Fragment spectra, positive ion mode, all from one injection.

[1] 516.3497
strong (>30%): 87.0436 [C4H7O2+] 89.0592 133.0850 305.2091
medium (5-30%): 121.0640 [C8H9O+] 123.1160 [C9H15+] 133.0640 [C9H9O+] 141.1264 [C9H17O+] 147.0794 [C10H11O+] 149.0952 [C10H13O+] 165.0900 [C10H13O2+] 177.1111 261.1834 [C17H25O2+] 499.3235 [C27H47O8+ (NH3 lost)]
Result: C27H50NO8+; most likely C27H46O8 as [M+NH4]+. No structure assigned. Elutes at 9.6 min.

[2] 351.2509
strong (>30%): 87.0436 [C4H7O2+] 89.0592 133.0639 [C9H9O+] 133.0850 135.0795 [C9H11O+] 147.0795 [C10H11O+] 161.0952 [C11H13O+]
medium (5-30%): 105.0692 [C8H9+] 109.1005 [C8H13+] 121.0640 [C8H9O+] 175.1107 [C12H15O+] 189.1264 [C13H17O+] 245.1884 [C17H25O+] 289.2146 [C19H29O2+ (C2H6O2 lost)]
Result: Composition C21H35O4+; not identified further. Elutes at 9.6 min.

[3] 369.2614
strong (>30%): 87.0436 [C4H7O2+] 89.0592 133.0639 [C9H9O+] 133.0850
medium (5-30%): 83.0851 [C6H11+] 121.0639 [C8H9O+] 135.0794 [C9H11O+] 147.0794 [C10H11O+] 149.0951 [C10H13O+] 161.0950 [C11H13O+] 165.0899 [C10H13O2+] 175.1106 [C12H15O+] 289.2144 [C19H29O2+ (C2H8O3 lost)] 351.2708
Result: C21H37O5+; most likely C21H36O5 as [M+H]+. No structure assigned. Elutes at 9.6 min.

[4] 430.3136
strong (>30%): 87.0435 [C4H7O2+] 89.0591 133.0850
medium (5-30%): 121.0639 [C8H9O+] 133.0639 [C9H9O+] 135.0795 [C9H11O+] 147.0794 [C10H11O+] 149.0951 [C10H13O+] 161.0951 [C11H13O+] 177.1111 197.1158 [C11H17O3+] 271.1522 [C14H23O5+] 289.2142 395.2767 [C23H39O5+ (H2O + NH3 lost)]
Result: C23H44NO6+; most likely C23H40O6 as [M+NH4]+. No structure assigned. Elutes at 9.7 min.

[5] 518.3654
strong (>30%): 87.0435 [C4H7O2+] 89.0591 131.0694 [C6H11O3+] 133.0849
medium (5-30%): 121.0639 [C8H9O+] 133.0639 [C9H9O+] 147.0794 [C10H11O+] 161.0950 [C11H13O+] 175.0954 [C8H15O4+] 177.1111 205.1210 [C13H17O2+] 289.2141 399.2351 483.3284 [C27H47O7+ (H2O + NH3 lost)]
Result: C27H52NO8+; most likely C27H48O8 as [M+NH4]+. No structure assigned. Elutes at 9.7 min.

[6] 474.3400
strong (>30%): 87.0435 [C4H7O2+] 89.0591 131.0694 [C6H11O3+] 133.0850
medium (5-30%): 121.0639 [C8H9O+] 133.0639 [C9H9O+] 135.0795 [C9H11O+] 147.0794 [C10H11O+] 161.0950 [C11H13O+] 175.0955 [C8H15O4+] 289.2143 315.1781 [C16H27O6+] 355.2092 439.3026 [C25H43O6+ (H2O + NH3 lost)]
Result: C25H48NO7+; most likely C25H44O7 as [M+NH4]+. No structure assigned. Likely class: Benzene and substituted derivatives. Elutes at 9.7 min.

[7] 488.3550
strong (>30%): 89.0591 133.0849 147.0793 [C10H11O+]
medium (5-30%): 83.0850 [C6H11+] 87.0435 [C4H7O2+] 121.0638 [C8H9O+] 133.0638 [C9H9O+] 135.0793 [C9H11O+] 139.1470 [C10H19+] 149.0950 [C10H13O+] 161.0950 [C11H13O+] 175.1102 [C12H15O+] 315.1779 [C16H27O6+] 453.3188 [C26H45O6+ (H2O + NH3 lost)]
Result: C26H50NO7+; most likely C26H46O7 as [M+NH4]+. No structure assigned. Likely class: Phenol ethers. Elutes at 9.7 min.

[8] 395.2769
strong (>30%): 87.0435 [C4H7O2+] 89.0591 121.0639 [C8H9O+] 135.0794 [C9H11O+] 147.0794 [C10H11O+] 149.0951 [C10H13O+]
medium (5-30%): 83.0851 [C6H11+] 119.0847 [C9H11+] 133.0639 [C9H9O+] 133.0850 161.0950 [C11H13O+] 163.1106 [C11H15O+] 191.1053 [C12H15O2+] 245.1884 [C17H25O+]
Result: Composition C23H39O5+; not identified further. Elutes at 9.7 min.

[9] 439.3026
strong (>30%): 81.0695 [C6H9+] 87.0435 [C4H7O2+] 89.0591 95.0849 [C7H11+] 109.1004 [C8H13+] 133.0851 147.0794 [C10H11O+] 149.0223 [C8H5O3+]
medium (5-30%): 83.0851 [C6H11+] 107.0848 [C8H11+] 121.0639 [C8H9O+] 123.1160 [C9H15+] 179.1783 [C13H23+] 421.3116
Result: C25H43O6+; most likely C25H42O6 as [M+H]+. No structure assigned. Elutes at 9.7 min.

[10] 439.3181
strong (>30%): 81.0695 [C6H9+] 83.0850 [C6H11+] 87.0435 [C4H7O2+] 89.0591 95.0848 [C7H11+] 107.0848 [C8H11+] 109.1004 [C8H13+] 123.1159 [C9H15+] 133.0849 147.0794 [C10H11O+] 149.0224 [C8H5O3+] 421.3098 439.3196 [precursor]
medium (5-30%): 121.0639 [C8H9O+]
Result: Composition C29H43O3+; not identified further. Elutes at 9.7 min.

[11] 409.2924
strong (>30%): 93.0693 [C7H9+] 107.0848 [C8H11+] 111.0797 [C7H11O+] 149.0951 [C10H13O+]
medium (5-30%): 81.0695 [C6H9+] 83.0851 [C6H11+] 89.0591 95.0849 [C7H11+] 105.0691 [C8H9+] 109.1004 [C8H13+] 121.1003 [C9H13+] 125.0588 [C7H9O2+] 131.0845 [C10H11+] 139.1107 [C9H15O+]
Result: C24H41O5+; most likely C24H40O5 as [M+H]+. No structure assigned. Elutes at 9.8 min.

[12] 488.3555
strong (>30%): 87.0436 [C4H7O2+] 89.0592 133.0851 147.0795 [C10H11O+]
medium (5-30%): 83.0851 [C6H11+] 121.0640 [C8H9O+] 131.0695 [C6H11O3+] 133.0640 [C9H9O+] 135.0795 [C9H11O+] 149.0952 [C10H13O+] 161.0951 [C11H13O+] 315.1781 [C16H27O6+] 341.1937 453.3200
Result: C26H50NO7+; most likely C26H46O7 as [M+NH4]+. No structure assigned. Likely class: Phenol ethers. Elutes at 9.8 min.

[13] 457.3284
strong (>30%): 81.0695 [C6H9+] 83.0851 [C6H11+] 95.0849 [C7H11+] 329.2453 [C22H33O2+] 457.3297 [precursor]
medium (5-30%): 89.0591 97.1005 [C7H13+] 107.0848 [C8H11+] 109.1004 [C8H13+] 121.1003 [C9H13+] 123.1159 [C9H15+] 331.1129 411.3236 [C28H43O2+ (CH2O2 lost)] 439.3186 [C29H43O3+ (H2O lost)]
Result: Composition C29H45O4+; not identified further. Likely class: Steroids and steroid derivatives. Elutes at 9.8 min.

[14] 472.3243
strong (>30%): 87.0435 [C4H7O2+] 89.0591 133.0850
medium (5-30%): 83.0851 [C6H11+] 97.1005 [C7H13+] 121.0639 [C8H9O+] 133.0639 [C9H9O+] 147.0795 [C10H11O+] 161.0950 [C11H13O+] 163.0743 [C10H11O2+] 207.1001 [C12H15O3+] 261.1833 305.2093 455.2977 [C25H43O7+ (NH3 lost)]
Result: Formula C25H42O7 ([M+NH4]+), rings plus double bonds: 5. No structure assigned. Elutes at 9.9 min.

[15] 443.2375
strong (>30%): 443.2373 [precursor]
medium (5-30%): 167.1031 [C8H16NaO2+] 169.1187 [C8H18NaO2+] 189.0144 [C8H6NaO4+] 315.1181 [C16H20NaO5+] 317.1338 [C16H22NaO5+]
weak (<5%): 81.0694 [C6H9+] 83.0850 [C6H11+] 95.0848 [C7H11+] 107.0847 [C8H11+] 109.1004 [C8H13+] 121.1003 [C9H13+] 123.1159 [C9H15+] 425.2996
Result: C24H36NaO6+; most likely C24H36O6 as [M+Na]+. No structure assigned. Elutes at 9.9 min.

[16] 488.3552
strong (>30%): 89.0592 133.0851
medium (5-30%): 83.0852 [C6H11+] 87.0436 [C4H7O2+] 103.0747 [C5H11O2+] 121.0640 [C8H9O+] 131.0696 [C6H11O3+] 133.0641 [C9H9O+] 147.0796 [C10H11O+] 149.0953 [C10H13O+] 161.0952 [C11H13O+] 177.1111 209.1158 [C12H17O3+] 383.2408
Result: C26H50NO7+; most likely C26H46O7 as [M+NH4]+. No structure assigned. Likely class: Phenol ethers. Elutes at 9.9 min.

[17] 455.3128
strong (>30%): 81.0695 [C6H9+] 83.0851 [C6H11+] 93.0693 [C7H9+] 95.0849 [C7H11+] 97.1005 [C7H13+] 107.0848 [C8H11+] 109.1004 [C8H13+] 121.1003 [C9H13+] 123.1160 [C9H15+] 133.1002 [C10H13+] 145.1002 [C11H13+] 173.0950 [C12H13O+] 437.2986 455.3081 [precursor]
Result: Composition C29H43O4+; not identified further. Elutes at 9.9 min.

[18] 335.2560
strong (>30%): 81.0694 [C6H9+] 95.0848 [C7H11+] 99.0797 [C6H11O+] 107.0847 [C8H11+] 111.0796 [C7H11O+] 119.0847 [C9H11+] 161.1314 [C12H17+] 335.2562 [precursor]
medium (5-30%): 89.0591 93.0692 [C7H9+] 121.1003 [C9H13+] 123.1159 [C9H15+] 135.0794 [C9H11O+] 317.2455 [C21H33O2+ (H2O lost)]
Result: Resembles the [M+H]+ spectrum of Dihydrotestosterone (CC12CCC3C(CCC4CC(=O)CCC43C)C1CCC2O, m/z 291.2319); the precursor differs by +C2H4O. (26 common, 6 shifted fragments) Formula C21H34O3, [M+H]+. The scaffold is a hypothesis. Elutes at 9.9 min.

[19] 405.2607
strong (>30%): 111.1161 [C8H15+] 149.0224 [C8H5O3+] 405.2603 [precursor]
medium (5-30%): 81.0695 [C6H9+] 95.0849 [C7H11+] 107.0848 [C8H11+] 109.1006 [C8H13+] 129.1265 [C8H17O+] 167.0328 [C8H7O4+]
weak (<5%): 83.0851 [C6H11+] 93.0693 119.0847 121.1003 [C9H13+] 123.1160 [C9H15+]
Result: Composition C24H37O5+; not identified further. Elutes at 10.0 min.

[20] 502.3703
strong (>30%): 89.0591 133.0850 209.1158 [C12H17O3+]
medium (5-30%): 85.1007 [C6H13+] 87.0435 [C4H7O2+] 121.0639 [C8H9O+] 147.0794 [C10H11O+] 163.1106 [C11H15O+] 177.1109 253.1418 [C14H21O4+] 291.2299 335.2558
weak (<5%): 297.1677 379.2817
Result: C27H52NO7+; most likely C27H48O7 as [M+NH4]+. No structure assigned. Likely class: Benzene and substituted derivatives. Elutes at 10.2 min.
Ranked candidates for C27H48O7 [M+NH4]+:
CCCCCCC(C)(C)c1ccc(OCCOCCOCCOCCOCCOCCO)cc1 0.19
CCCCCCCCCc1ccc(OCCOCCOCCOCCOCCOCCO)cc1 0.11
something else 0.70

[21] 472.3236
strong (>30%): 103.0382 [C4H7O3+]
medium (5-30%): 85.1007 [C6H13+] 147.0642 [C6H11O4+] 147.0792 [C10H11O+] 209.1158 [C12H17O3+] 223.0950 [C12H15O4+]
weak (<5%): 87.0435 89.0591 121.0639 [C8H9O+] 133.0849 165.0898 267.1208 291.2299 [C19H31O2+] 335.2558
Result: C25H46NO7+; most likely C25H42O7 as [M+NH4]+. No structure assigned. Elutes at 10.2 min.

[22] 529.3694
strong (>30%): 89.0592 133.0850
medium (5-30%): 85.1007 [C6H13+] 87.0436 [C4H7O2+] 121.0640 [C8H9O+] 147.0794 [C10H11O+] 177.1110 209.1158 [C12H17O3+] 291.2298 [C19H31O2+]
weak (<5%): 149.0952 163.1107 165.0899 [C10H13O2+] 247.2041 [C17H27O+] 335.2559 [C21H35O3+]
Result: C29H53O8+; most likely C29H52O8 as [M+H]+. No structure assigned. Elutes at 10.2 min.
Ranked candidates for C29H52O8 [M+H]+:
CCCCCCCCCc1ccc(OCCOCCOCCOCCOCCOCCOCCO)cc1 0.11
CCCCCCC(C)(C)c1ccc(OCCOCCOCCOCCOCCOCCOCCO)cc1 0.07
something else 0.82

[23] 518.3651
strong (>30%): 85.1007 [C6H13+] 89.0591 133.0849 137.0587 [C8H9O2+] 181.0846 [C10H13O3+] 375.1988 [C18H31O8+]
medium (5-30%): 87.0435 [C4H7O2+] 109.0276 [C6H5O2+] 131.0693 [C6H11O3+] 163.0742 [C10H11O2+] 177.1109 225.1106 [C12H17O4+] 307.2246 501.3388 [C27H49O8+ (NH3 lost)]
Result: C27H52NO8+; most likely C27H48O8 as [M+NH4]+. No structure assigned. Elutes at 10.2 min.

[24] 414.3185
strong (>30%): 85.1006 [C6H13+] 147.0793 [C10H11O+] 209.1157 [C12H17O3+] 291.2297 335.2557 [C21H35O3+ (C2H9NO2 lost)]
medium (5-30%): 87.0435 [C4H7O2+] 89.0591 121.0639 [C8H9O+] 133.0849 149.0950 [C10H13O+] 163.1106 [C11H15O+] 165.0898 [C10H13O2+] 191.1051 [C12H15O2+] 247.2038
Result: C23H44NO5+; most likely C23H40O5 as [M+NH4]+. No structure assigned. Elutes at 10.2 min.

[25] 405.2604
strong (>30%): 149.0223 [C8H5O3+]
medium (5-30%): 109.1004 [C8H13+] 127.1108 [C8H15O+] 167.0327 [C8H7O4+] 405.2587 [precursor]
weak (<5%): 85.0643
Result: C24H37O5+; most likely C24H36O5 as [M+H]+. No structure assigned. Likely class: Benzene and substituted derivatives. Elutes at 10.3 min.
Ranked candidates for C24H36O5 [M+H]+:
2-O-octanoyl 1-O-octyl benzene-1,2-dicarboxylate, CCCCCCCCOC(=O)c1ccccc1C(=O)OC(=O)CCCCCCC 0.07
CCCCC(CC)COC(=O)c1ccccc1C(=O)OCC(CC)CCC(C)=O (in silico) 0.05
CCCCCCCCOC(=O)c1ccccc1C(=O)OCCCCCCCC=O (in silico) 0.03
something else 0.85

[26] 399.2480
strong (>30%): 101.0954 [C6H13O+] 199.0716 [C6H16O5P+] 299.1599 [C12H28O6P+]
medium (5-30%): 83.0851 [C6H11+] 98.9835 [H4O4P+] 124.9990 [C2H6O4P+] 143.0095 [C2H8O5P+] 399.2457 [precursor]
weak (<5%): 95.0848 107.0846 109.1004 121.1003 225.0874 [C8H18O5P+] 243.0975 [C8H20O6P+]
Result: C18H39O7P, seen as [M+H]+. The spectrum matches Tri(butoxyethyl)phosphate, C(C)CCOCCOP(=O)(OCCOCCCC)OCCOCCCC (MSI level 2). (Organic acids and derivatives > Organic phosphoric acids and derivatives). Elutes at 10.4 min.

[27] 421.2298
strong (>30%): 146.9807 [C2H5NaO4P+] 421.2302 [precursor]
medium (5-30%): 203.0427 [C6H13NaO4P+] 221.0535 [C6H15NaO5P+] 321.1414 [C12H27NaO6P+]
weak (<5%): 81.0695 [C6H9+] 83.0850 [C6H11+] 95.0848 [C7H11+] 107.0847 [C8H11+] 109.1004 [C8H13+] 121.1004 [C9H13+] 127.1108 [C8H15O+] 149.0224 403.2974
Result: C18H39NaO7P+; most likely C18H39O7P as [M+Na]+. No structure assigned. Likely class: Organic phosphoric acids and derivatives. Elutes at 10.4 min.
Ranked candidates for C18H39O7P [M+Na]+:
Tri(butoxyethyl)phosphate, CCCCOCCOP(=O)(OCCOCCCC)OCCOCCCC 0.16
something else 0.84

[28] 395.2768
strong (>30%): 83.0851 [C6H11+] 89.0591 121.0639 [C8H9O+] 125.1316 [C9H17+] 133.0850 147.0794 [C10H11O+]
medium (5-30%): 87.0435 [C4H7O2+] 133.0639 [C9H9O+] 149.0952 [C10H13O+] 161.0950 [C11H13O+] 165.0899 [C10H13O2+] 245.1884 [C17H25O+] 271.1520 [C14H23O5+] 289.2143 [C19H29O2+]
Result: Composition C23H39O5+; not identified further. Elutes at 10.4 min.

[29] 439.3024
strong (>30%): 83.0851 [C6H11+] 89.0591 121.0639 [C8H9O+] 125.1316 [C9H17+] 133.0849 147.0793 [C10H11O+] 421.3076
medium (5-30%): 87.0435 [C4H7O2+] 133.0638 [C9H9O+] 161.0950 [C11H13O+] 173.0949 [C12H13O+] 245.1882 [C17H25O+] 289.2143 [C19H29O2+] 393.3130
Result: C25H43O6+; most likely C25H42O6 as [M+H]+. No structure assigned. Elutes at 10.4 min.

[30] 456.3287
strong (>30%): 83.0851 [C6H11+] 89.0592 125.1317 [C9H17+] 133.0850 315.1782 [C16H27O6+]
medium (5-30%): 87.0436 [C4H7O2+] 121.0640 [C8H9O+] 133.0640 [C9H9O+] 147.0795 [C10H11O+] 161.0951 [C11H13O+] 165.0900 [C10H13O2+] 245.1884 [C17H25O+] 289.2143 439.3026 [C25H43O6+ (NH3 lost)]
Result: C25H46NO6+; most likely C25H42O6 as [M+NH4]+. No structure assigned. Elutes at 10.4 min.

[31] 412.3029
strong (>30%): 83.0851 [C6H11+] 89.0591 125.1316 [C9H17+] 271.1523 [C14H23O5+]
medium (5-30%): 87.0435 [C4H7O2+] 121.0640 [C8H9O+] 133.0639 [C9H9O+] 133.0850 147.0794 [C10H11O+] 161.0950 [C11H13O+] 165.0899 [C10H13O2+] 177.1113 297.1677 [C16H25O5+] 311.1832 [C17H27O5+]
Result: Composition C23H42NO5+; not identified further. Elutes at 10.4 min.

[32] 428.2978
strong (>30%): 87.0435 [C4H7O2+] 103.0382 [C4H7O3+] 135.0794 [C9H11O+] 221.1158 [C13H17O3+] 285.1313 [C14H21O6+]
medium (5-30%): 121.0639 [C8H9O+] 133.0638 [C9H9O+] 149.0951 [C10H13O+] 153.0899 [C9H13O2+] 159.0794 [C11H11O+] 161.0950 [C11H13O+] 165.0899 [C10H13O2+] 179.1054 [C11H15O2+] 239.1261 [C13H19O4+]
Result: Composition C23H42NO6+; not identified further. Elutes at 10.5 min.

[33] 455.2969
strong (>30%): 87.0434 [C4H7O2+] 103.0382 [C4H7O3+] 121.0638 [C8H9O+] 135.0793 [C9H11O+] 197.1157 [C11H17O3+]
medium (5-30%): 85.1006 [C6H13+] 89.0590 109.0639 [C7H9O+] 131.0693 [C6H11O3+] 149.0950 [C10H13O+] 165.0898 [C10H13O2+] 177.0897 [C11H13O2+] 179.1053 [C11H15O2+] 209.1156 [C12H17O3+]
Result: C25H43O7+; most likely C25H42O7 as [M+H]+. No structure assigned. Elutes at 10.5 min.
Ranked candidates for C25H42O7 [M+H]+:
CCCCCCCCCc1ccc(OCCOCCOCCOCCOCC(=O)O)cc1 0.43
CCC(C)CCC(CC)c1ccc(OCCOCCOCCOCCOCC(=O)O)cc1 0.07
something else 0.50

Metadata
Source given for the study: environmental samples
Mass spectrometer: Q Exactive
Study design: Non-targeted LC-MS/MS of seawater dissolved organic matter and sea spray aerosol from a mesocosm experiment with induced phytoplankton blooms. Samples come from three blooms and replicate mesocosm tanks (MART A, B, C), with filter, PPL and methanol blanks.
Material: sea spray aerosol
Setting: BEAST 2018 mesocosm experiment
Bloom: 3
Data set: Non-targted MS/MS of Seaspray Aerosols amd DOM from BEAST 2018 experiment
